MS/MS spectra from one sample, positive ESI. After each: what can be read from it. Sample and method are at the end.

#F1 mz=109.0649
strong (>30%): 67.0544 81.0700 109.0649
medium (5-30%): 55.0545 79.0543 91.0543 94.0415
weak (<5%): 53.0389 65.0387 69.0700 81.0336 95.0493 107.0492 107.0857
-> Fragment formulas: 95.0493 C6H7O+, 91.0543 C7H7+, 81.0700 C6H9+, 79.0543 C6H7+, 67.0544 C5H7+, 55.0545 C4H7+. The ion is C7H9O+. Estimated probability 1.00. Eluted at 901 s.

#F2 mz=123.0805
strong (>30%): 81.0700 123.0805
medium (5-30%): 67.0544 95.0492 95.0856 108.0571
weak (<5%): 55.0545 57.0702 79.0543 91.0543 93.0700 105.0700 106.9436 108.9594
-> Main product ions: 95.0856 C7H11+, 95.0492 C6H7O+, 81.0700 C6H9+, 79.0543 C6H7+, 67.0544 C5H7+, 57.0702 C4H9+. The ion is C8H11O+. Estimated probability 1.00. Eluted at 901 s.

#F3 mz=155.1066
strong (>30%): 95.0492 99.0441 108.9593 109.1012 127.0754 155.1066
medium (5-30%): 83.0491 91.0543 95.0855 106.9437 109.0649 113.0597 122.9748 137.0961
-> Ion C9H15O2+, likely [M+H]+ of C9H14O2; structure open. Estimated probability 0.94. Eluted at 901 s.

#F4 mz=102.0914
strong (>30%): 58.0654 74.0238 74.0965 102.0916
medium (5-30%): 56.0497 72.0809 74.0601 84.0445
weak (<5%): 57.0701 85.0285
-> Main product ions: 74.0965 C4H12N+, 74.0601 C3H8NO+, 58.0654 C3H8N+. The ion is C5H12NO+. May be an in-source fragment. Estimated probability 1.00. Eluted at 902 s.

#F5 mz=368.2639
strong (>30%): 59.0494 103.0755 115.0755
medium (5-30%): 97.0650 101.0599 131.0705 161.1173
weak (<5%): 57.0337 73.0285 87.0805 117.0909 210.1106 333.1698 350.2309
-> Ion C17H38NO7+, likely [M+NH4]+ of C17H34O7; structure open. Estimated probability 0.96. Eluted at 902 s.

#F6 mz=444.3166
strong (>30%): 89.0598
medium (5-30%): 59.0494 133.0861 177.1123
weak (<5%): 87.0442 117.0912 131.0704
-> Main product ions: 177.1123 C8H17O4+, 133.0861 C6H13O3+, 89.0598 C4H9O2+. Ion C20H46NO9+, likely [M+NH4]+ of C20H42O9; structure open. Likely class: Organooxygen compounds. Estimated probability 0.99. Eluted at 903 s.
Candidates for C20H42O9 [M+NH4]+, with the chance of each: CC(O)COC(C)COC(C)COC(C)COCCOCCOCCOCCO (in silico), p=0.12; CC(CO)OCC(C)OCC(C)OCC(C)OCCOCCOCCOCCO (in silico), p=0.09; other, p=0.79

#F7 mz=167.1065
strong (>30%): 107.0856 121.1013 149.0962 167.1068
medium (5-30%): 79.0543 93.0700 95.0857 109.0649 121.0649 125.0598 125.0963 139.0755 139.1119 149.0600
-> Peaks explained: 149.0962 C10H13O+, 121.1013 C9H13+, 107.0856 C8H11+, 93.0700 C7H9+. Ion C10H15O2+, likely [M+H]+ of C10H14O2; structure open. Estimated probability 0.79. Eluted at 904 s.

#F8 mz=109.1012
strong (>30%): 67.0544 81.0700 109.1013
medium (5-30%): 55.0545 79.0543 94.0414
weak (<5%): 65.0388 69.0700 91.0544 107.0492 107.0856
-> The ion is C8H13+. Estimated probability 1.00. Eluted at 905 s.

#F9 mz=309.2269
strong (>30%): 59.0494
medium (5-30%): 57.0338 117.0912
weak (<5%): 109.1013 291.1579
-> Fragment formulas: 117.0912 C6H13O2+, 59.0494 C3H7O+, 57.0338 C3H5O+. Ion C15H33O6+, likely [M+H]+ of C15H32O6; structure open. Estimated probability 0.89. Eluted at 906 s.
Candidates for C15H32O6 [M+H]+, with the chance of each: PPG (5), CC(O)COC(C)COC(C)COC(C)COC(C)CO, p=0.24; other, p=0.76

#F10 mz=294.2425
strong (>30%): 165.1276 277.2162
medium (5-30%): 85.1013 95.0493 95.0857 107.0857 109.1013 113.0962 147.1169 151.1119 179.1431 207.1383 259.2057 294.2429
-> Fragment formulas: 277.2162 C18H29O2+, 165.1276 C11H17O+, 113.0962 C7H13O+, 85.1013 C6H13+. The ion is C18H32NO2+. Estimated probability 1.00. Eluted at 906 s.

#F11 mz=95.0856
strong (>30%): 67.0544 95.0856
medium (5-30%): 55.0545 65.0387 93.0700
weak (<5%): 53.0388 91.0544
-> The ion is C7H11+. Estimated probability 1.00. Eluted at 908 s.

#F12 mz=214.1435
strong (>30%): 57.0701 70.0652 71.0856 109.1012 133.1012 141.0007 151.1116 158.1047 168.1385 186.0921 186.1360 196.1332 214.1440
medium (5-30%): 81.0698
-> Main product ions: 196.1332 C11H18NO2+, 168.1385 C10H18NO+, 151.1116 C10H15O+. The ion is C11H20NO3+. Estimated probability 0.99. Eluted at 910 s.

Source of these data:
Acquired on: Q Exactive HF
Sample: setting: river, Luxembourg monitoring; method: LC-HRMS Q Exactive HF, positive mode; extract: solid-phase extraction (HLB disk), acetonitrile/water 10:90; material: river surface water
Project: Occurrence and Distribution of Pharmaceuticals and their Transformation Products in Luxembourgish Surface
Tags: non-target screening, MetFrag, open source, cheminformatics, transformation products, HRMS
